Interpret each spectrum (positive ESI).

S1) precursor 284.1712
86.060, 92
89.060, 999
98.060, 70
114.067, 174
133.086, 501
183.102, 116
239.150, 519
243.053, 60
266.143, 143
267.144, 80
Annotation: Likely formula C11H22O7 ([M+NH4]+, ion C11H26NO7+). Estimated probability 0.94. It comes off at 2.1 min.
Assigned peaks: 89.060 = C4H9O2+ | 133.086 = C6H13O3+ | 183.102 = C10H15O3+ | 239.150 = C10H23O6+ loss of CH3NO | 267.144 = C11H23O7+ loss of NH3
Ranked candidates for C11H22O7 [M+NH4]+: O=COCCOCCOCCOCCOCCO (in silico) 21% | other 79%

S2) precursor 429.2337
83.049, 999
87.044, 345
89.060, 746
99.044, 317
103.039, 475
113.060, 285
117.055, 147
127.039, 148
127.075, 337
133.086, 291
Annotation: Likely formula C18H36O11 ([M+H]+, ion C18H37O11+). Estimated probability 0.91. It comes off at 2.6 min.
Assigned peaks: 83.049 = C5H7O+ | 87.044 = C4H7O2+ | 89.060 = C4H9O2+ | 99.044 = C5H7O2+ | 103.039 = C4H7O3+ | 113.060 = C6H9O2+ | 117.055 = C5H9O3+ | 127.039 = C6H7O3+ | 127.075 = C7H11O2+ | 133.086 = C6H13O3+

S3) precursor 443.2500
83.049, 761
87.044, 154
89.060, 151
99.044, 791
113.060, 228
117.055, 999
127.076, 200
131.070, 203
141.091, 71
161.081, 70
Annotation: Ion formula probably C19H39O11+. Estimated probability 0.59. It comes off at 2.7 min.
Assigned peaks: 83.049 = C5H7O+ | 87.044 = C4H7O2+ | 89.060 = C4H9O2+ | 99.044 = C5H7O2+ | 113.060 = C6H9O2+ | 117.055 = C5H9O3+ | 127.076 = C7H11O2+ | 131.070 = C6H11O3+ | 141.091 = C8H13O2+ | 161.081 = C7H13O4+
Ranked candidates for C19H38O11 [M+H]+: O=C(O)CCOCCOCCOCCOCCOCCOCCOCCOCCO 11% | other 89%

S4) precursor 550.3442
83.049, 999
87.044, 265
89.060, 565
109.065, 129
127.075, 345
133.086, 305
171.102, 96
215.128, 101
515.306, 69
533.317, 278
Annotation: Likely formula C23H48O13 ([M+NH4]+, ion C23H52NO13+). Estimated probability 0.93. It comes off at 2.7 min.
Assigned peaks: 83.049 = C5H7O+ | 87.044 = C4H7O2+ | 89.060 = C4H9O2+ | 109.065 = C7H9O+ | 127.075 = C7H11O2+ | 133.086 = C6H13O3+ | 171.102 = C9H15O3+ | 215.128 = C11H19O4+ | 515.306 = C23H47O12+ loss of H2O + NH3 | 533.317 = C23H49O13+ loss of NH3
Ranked candidates for C23H48O13 [M+NH4]+: OCCOCCOCCOCCOCCOCC(O)COCCOCCOCCOCCOCCO (in silico) 8% | OCCOCCOCCOCCOCCOCC(O)CC(O)COCCOCCOCCOCCO (in silico) 6% | other 86%

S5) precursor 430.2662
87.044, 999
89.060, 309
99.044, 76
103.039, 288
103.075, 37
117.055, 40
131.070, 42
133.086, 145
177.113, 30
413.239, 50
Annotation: Likely formula C18H36O10 ([M+NH4]+, ion C18H40NO10+). Estimated probability 0.98. It comes off at 2.9 min.
Assigned peaks: 87.044 = C4H7O2+ | 89.060 = C4H9O2+ | 99.044 = C5H7O2+ | 103.039 = C4H7O3+ | 131.070 = C6H11O3+ | 133.086 = C6H13O3+ | 413.239 = C18H37O10+ loss of NH3
Ranked candidates for C18H36O10 [M+NH4]+: CC(=O)OCCOCCOCCOCCOCCOCCOCCOCCO (in silico) 19% | OCCOCCOCCOC=COCCOCCOCCOCCOCCO 4% | other 77%

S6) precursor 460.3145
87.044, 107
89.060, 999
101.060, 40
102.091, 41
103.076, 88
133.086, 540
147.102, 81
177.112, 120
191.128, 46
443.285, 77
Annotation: Likely formula C20H42O10 ([M+NH4]+, ion C20H46NO10+). Likely class: Organooxygen compounds. Estimated probability 0.96. It comes off at 3.0 min.
Assigned peaks: 87.044 = C4H7O2+ | 89.060 = C4H9O2+ | 103.076 = C5H11O2+ | 133.086 = C6H13O3+ | 147.102 = C7H15O3+ | 177.112 = C8H17O4+ | 191.128 = C9H19O4+ | 443.285 = C20H43O10+ loss of NH3
Ranked candidates for C20H42O10 [M+NH4]+: OCCOCCOCCOCCOCCCCOCCOCCOCCOCCO 48% | PEG-10EO, CCOCCOCCOCCOCCOCCOCCOCCOCCOCCO 8% | other 44%

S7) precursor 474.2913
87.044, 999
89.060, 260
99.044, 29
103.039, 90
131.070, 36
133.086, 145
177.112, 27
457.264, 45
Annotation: Likely formula C20H40O11 ([M+NH4]+, ion C20H44NO11+). Likely class: Organooxygen compounds. Estimated probability 1.00. It comes off at 3.0 min.
Assigned peaks: 87.044 = C4H7O2+ | 89.060 = C4H9O2+ | 103.039 = C4H7O3+ | 133.086 = C6H13O3+ | 457.264 = C20H41O11+ loss of NH3
Ranked candidates for C20H40O11 [M+NH4]+: CC(=O)OCCOCCOCCOCCOCCOCCOCCOCCOCCO (in silico) 23% | other 77%

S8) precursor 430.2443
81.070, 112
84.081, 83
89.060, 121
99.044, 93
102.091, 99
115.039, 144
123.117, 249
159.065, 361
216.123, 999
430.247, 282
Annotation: The ion is C21H36NO8+. Likely class: Carboxylic acids and derivatives. Estimated probability 0.99. It comes off at 3.0 min.
Assigned peaks: 81.070 = C6H9+ | 84.081 = C5H10N+ | 89.060 = C4H9O2+ | 99.044 = C5H7O2+ | 102.091 = C5H12NO+ | 115.039 = C5H7O3+ | 123.117 = C9H15+ | 159.065 = C7H11O4+ | 216.123 = C10H18NO4+ | 430.247 = C21H36NO8+ (precursor)

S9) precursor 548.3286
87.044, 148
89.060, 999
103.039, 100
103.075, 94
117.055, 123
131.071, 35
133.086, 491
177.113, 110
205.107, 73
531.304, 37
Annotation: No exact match. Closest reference: undecaethylene glycol, OCCOCCOCCOCCOCCOCCOCCOCCOCCOCCOCCO ([M+NH4]+ 520.3328), shifted by +27.9949 (+CO). Ion C23H50NO13+, neutral C23H46O13. Treat the relationship as a lead only. It comes off at 3.0 min.
Assigned peaks: 87.044 = C4H7O2+ | 89.060 = C4H9O2+ | 117.055 = C5H9O3+ | 131.071 = C6H11O3+ | 133.086 = C6H13O3+ | 177.113 = C8H17O4+ | 205.107 = C9H17O5+ | 531.304 = C23H47O13+ loss of NH3

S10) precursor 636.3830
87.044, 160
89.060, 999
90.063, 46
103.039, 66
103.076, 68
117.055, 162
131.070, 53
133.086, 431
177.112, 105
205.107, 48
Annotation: Likely formula C27H54O15 ([M+NH4]+, ion C27H58NO15+). Estimated probability 0.95. It comes off at 3.2 min.
Assigned peaks: 87.044 = C4H7O2+ | 89.060 = C4H9O2+ | 103.039 = C4H7O3+ | 103.076 = C5H11O2+ | 117.055 = C5H9O3+ | 131.070 = C6H11O3+ | 133.086 = C6H13O3+ | 177.112 = C8H17O4+ | 205.107 = C9H17O5+
Ranked candidates for C27H54O15 [M+NH4]+: O=C(O)CCOCCOCCOCCOCCOCCOCCOCCOCCOCCOCCOCCOCCO 13% | COC(=O)COCCOCCOCCOCCOCCOCCOCCOCCOCCOCCOCCOCCO 13% | other 74%

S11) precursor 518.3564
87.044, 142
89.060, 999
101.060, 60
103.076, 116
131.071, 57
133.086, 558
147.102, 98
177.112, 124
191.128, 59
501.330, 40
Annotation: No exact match. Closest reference: undecaethylene glycol, OCCOCCOCCOCCOCCOCCOCCOCCOCCOCCOCCO ([M+NH4]+ 520.3328), shifted by -1.9793 (+CH2 -O). That gives C23H48O11 ([M+NH4]+). Treat the relationship as a lead only. It comes off at 3.2 min.
Assigned peaks: 87.044 = C4H7O2+ | 89.060 = C4H9O2+ | 131.071 = C6H11O3+ | 133.086 = C6H13O3+ | 177.112 = C8H17O4+ | 501.330 = C23H49O11+ loss of NH3

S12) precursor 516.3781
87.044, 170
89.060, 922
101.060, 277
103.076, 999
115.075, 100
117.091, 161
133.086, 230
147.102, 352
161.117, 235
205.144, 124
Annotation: Likely formula C24H50O10 ([M+NH4]+, ion C24H54NO10+). Likely class: Organooxygen compounds. Estimated probability 0.97. It comes off at 3.8 min.
Assigned peaks: 87.044 = C4H7O2+ | 89.060 = C4H9O2+ | 101.060 = C5H9O2+ | 103.076 = C5H11O2+ | 115.075 = C6H11O2+ | 117.091 = C6H13O2+ | 133.086 = C6H13O3+ | 147.102 = C7H15O3+ | 161.117 = C8H17O3+ | 205.144 = C10H21O4+

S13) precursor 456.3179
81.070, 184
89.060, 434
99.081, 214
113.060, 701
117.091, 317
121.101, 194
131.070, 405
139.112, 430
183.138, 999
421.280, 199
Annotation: Likely formula C21H42O9 ([M+NH4]+, ion C21H46NO9+). Estimated probability 0.94. It comes off at 3.9 min.
Assigned peaks: 81.070 = C6H9+ | 89.060 = C4H9O2+ | 99.081 = C6H11O+ | 113.060 = C6H9O2+ | 117.091 = C6H13O2+ | 121.101 = C9H13+ | 131.070 = C6H11O3+ | 139.112 = C9H15O+ | 183.138 = C11H19O2+ | 421.280 = C21H41O8+ loss of H2O + NH3
Ranked candidates for C21H42O9 [M+NH4]+: O=C(CCCCCCCCO)OCCOCCOCCOCCOCCOCCO (in silico) 7% | O=C(O)CCCCCCCCOCCOCCOCCOCCOCCOCCO (in silico) 3% | other 90%

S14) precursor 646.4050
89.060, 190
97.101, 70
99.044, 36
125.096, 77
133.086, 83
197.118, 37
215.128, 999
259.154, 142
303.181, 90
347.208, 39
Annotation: Likely formula C29H56O14 ([M+NH4]+, ion C29H60NO14+). Estimated probability 0.99. It comes off at 3.9 min.
Assigned peaks: 89.060 = C4H9O2+ | 97.101 = C7H13+ | 125.096 = C8H13O+ | 133.086 = C6H13O3+ | 215.128 = C11H19O4+ | 259.154 = C13H23O5+ | 303.181 = C15H27O6+
Ranked candidates for C29H56O14 [M+NH4]+: O=C(O)CCCCCCCC(=O)OCCOCCOCCOCCOCCOCCOCCOCCOCCOCCO (in silico) 16% | other 84%

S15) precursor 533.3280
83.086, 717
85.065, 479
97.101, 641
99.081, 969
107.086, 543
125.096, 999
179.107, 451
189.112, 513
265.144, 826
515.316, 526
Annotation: Formula only (level 4): ion C34H45O5+; adduct uncertain. It comes off at 4.9 min.
Assigned peaks: 83.086 = C6H11+ | 85.065 = C5H9O+ | 97.101 = C7H13+ | 99.081 = C6H11O+ | 107.086 = C8H11+ | 125.096 = C8H13O+ | 179.107 = C11H15O2+ | 189.112 = C9H17O4+ | 265.144 = C15H21O4+ | 515.316 = C34H43O4+ loss of H2O

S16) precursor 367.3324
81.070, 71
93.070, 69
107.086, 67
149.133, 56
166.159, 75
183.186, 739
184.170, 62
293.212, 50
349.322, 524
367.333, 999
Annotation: Ion formula probably C22H43N2O2+. Estimated probability 0.90. It comes off at 5.1 min.
Assigned peaks: 81.070 = C6H9+ | 93.070 = C7H9+ | 107.086 = C8H11+ | 149.133 = C11H17+ | 166.159 = C11H20N+ | 183.186 = C11H23N2+ | 184.170 = C11H22NO+ | 349.322 = C22H41N2O+ loss of H2O | 367.333 = C22H43N2O2+ (precursor)

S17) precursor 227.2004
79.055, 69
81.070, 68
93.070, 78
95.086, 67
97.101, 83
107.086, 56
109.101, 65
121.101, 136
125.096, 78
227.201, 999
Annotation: The ion is C14H27O2+. Possibly formed in the source. Estimated probability 1.00. It comes off at 6.3 min.
Assigned peaks: 79.055 = C6H7+ | 81.070 = C6H9+ | 93.070 = C7H9+ | 95.086 = C7H11+ | 97.101 = C7H13+ | 107.086 = C8H11+ | 109.101 = C8H13+ | 121.101 = C9H13+ | 125.096 = C8H13O+ | 227.201 = C14H27O2+ (precursor)

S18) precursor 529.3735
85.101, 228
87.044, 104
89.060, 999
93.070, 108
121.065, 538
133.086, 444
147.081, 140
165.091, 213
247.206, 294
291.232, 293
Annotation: The ion is C29H53O8+. Estimated probability 0.99. It comes off at 6.4 min.
Assigned peaks: 85.101 = C6H13+ | 87.044 = C4H7O2+ | 93.070 = C7H9+ | 121.065 = C8H9O+ | 147.081 = C10H11O+ | 165.091 = C10H13O2+ | 247.206 = C17H27O+ | 291.232 = C19H31O2+

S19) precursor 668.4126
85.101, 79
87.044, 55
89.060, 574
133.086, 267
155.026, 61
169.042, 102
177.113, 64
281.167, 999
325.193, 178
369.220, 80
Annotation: Formula C33H59ClO10 ([M+NH4]+), rings plus double bonds: 4. No structure assigned. It comes off at 6.6 min.
Assigned peaks: 85.101 = C6H13+ | 87.044 = C4H7O2+ | 89.060 = C4H9O2+ | 133.086 = C6H13O3+ | 155.026 = C8H8ClO+ | 169.042 = C9H10ClO+ | 177.113 = C8H17O4+ | 281.167 = C17H26ClO+ | 325.193 = C19H30ClO2+

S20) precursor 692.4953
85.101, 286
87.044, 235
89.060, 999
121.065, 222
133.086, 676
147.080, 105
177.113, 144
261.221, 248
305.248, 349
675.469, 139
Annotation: Likely formula C36H66O11 ([M+NH4]+, ion C36H70NO11+). Estimated probability 0.97. It comes off at 6.7 min.
Assigned peaks: 85.101 = C6H13+ | 87.044 = C4H7O2+ | 89.060 = C4H9O2+ | 121.065 = C8H9O+ | 133.086 = C6H13O3+ | 147.080 = C10H11O+ | 177.113 = C8H17O4+ | 261.221 = C18H29O+ | 305.248 = C20H33O2+ | 675.469 = C36H67O11+ loss of NH3
Ranked candidates for C36H66O11 [M+NH4]+: CCCCCCCCCCc1ccc(OCCOCCOCCOCCOCCOCCOCCOCCOCCOCCO)cc1 (in silico) 11% | CCCCCCCCCCc1ccccc1OCCOCCOCCOCCOCCOCCOCCOCCOCCOCCO 3% | other 86%

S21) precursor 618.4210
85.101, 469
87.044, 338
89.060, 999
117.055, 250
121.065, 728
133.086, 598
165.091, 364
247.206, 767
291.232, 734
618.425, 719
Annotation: Likely formula C32H56O10 ([M+NH4]+, ion C32H60NO10+). Estimated probability 0.95. It comes off at 6.8 min.
Assigned peaks: 85.101 = C6H13+ | 87.044 = C4H7O2+ | 89.060 = C4H9O2+ | 117.055 = C5H9O3+ | 121.065 = C8H9O+ | 133.086 = C6H13O3+ | 165.091 = C10H13O2+ | 247.206 = C17H27O+ | 291.232 = C19H31O2+ | 618.425 = C32H60NO10+ (precursor)
Ranked candidates for C32H56O10 [M+NH4]+: CCCCCCCCCc1ccc(OCCOCCOCCOCCOCCOCCOCCOCCC(=O)O)cc1 30% | CCCCCCCCCc1ccc(OCCOCCOCCOCCOCCOCCOCCOCC(=O)OC)cc1 3% | other 67%

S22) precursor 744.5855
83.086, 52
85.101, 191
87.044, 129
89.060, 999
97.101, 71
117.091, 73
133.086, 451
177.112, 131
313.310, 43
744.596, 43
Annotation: Likely formula C38H78O12 ([M+NH4]+, ion C38H82NO12+). Likely class: Organooxygen compounds. Estimated probability 0.97. It comes off at 7.8 min.
Assigned peaks: 83.086 = C6H11+ | 85.101 = C6H13+ | 87.044 = C4H7O2+ | 89.060 = C4H9O2+ | 97.101 = C7H13+ | 117.091 = C6H13O2+ | 133.086 = C6H13O3+ | 177.112 = C8H17O4+ | 313.310 = C20H41O2+
Ranked candidates for C38H78O12 [M+NH4]+: CCCCCCCCCCCCCCCCOCCOCCOCCOCCOCCOCCOCCOCCOCCOCCOCCO 44% | other 56%

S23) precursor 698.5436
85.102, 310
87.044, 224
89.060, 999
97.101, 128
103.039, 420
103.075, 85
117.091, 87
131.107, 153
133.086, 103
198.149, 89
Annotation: Likely formula C36H72O11 ([M+NH4]+, ion C36H76NO11+). Likely class: Carboxylic acids and derivatives. Estimated probability 0.95. It comes off at 8.3 min.
Assigned peaks: 85.102 = C6H13+ | 87.044 = C4H7O2+ | 89.060 = C4H9O2+ | 97.101 = C7H13+ | 103.039 = C4H7O3+ | 103.075 = C5H11O2+ | 117.091 = C6H13O2+ | 131.107 = C7H15O2+ | 133.086 = C6H13O3+ | 198.149 = C11H20NO2+
Ranked candidates for C36H72O11 [M+NH4]+: CCCCCCCCCCCCCCCCCCOCCOCCOCCOCCOCCOCCOCCOCCOCC(=O)O 49% | other 51%

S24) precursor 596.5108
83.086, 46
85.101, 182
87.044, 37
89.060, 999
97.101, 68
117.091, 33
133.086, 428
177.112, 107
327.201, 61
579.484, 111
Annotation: Likely formula C32H66O8 ([M+NH4]+, ion C32H70NO8+). Likely class: Organooxygen compounds. Estimated probability 0.97. It comes off at 8.4 min.
Assigned peaks: 83.086 = C6H11+ | 85.101 = C6H13+ | 97.101 = C7H13+ | 327.201 = C14H31O8+ | 579.484 = C32H67O8+ loss of NH3
Ranked candidates for C32H66O8 [M+NH4]+: CCCCCCCCCCCCCCCCCCOCCOCCOCCOCCOCCOCCOCCO 51% | other 49%

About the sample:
Study organism: Homo sapiens
Mass spectrometer: Q Exactive
Preparation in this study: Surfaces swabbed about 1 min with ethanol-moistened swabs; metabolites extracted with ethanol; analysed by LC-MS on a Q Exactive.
Extract: ethanol
Material: surface swab
Setting: house
Data set: Homechem LCMS data
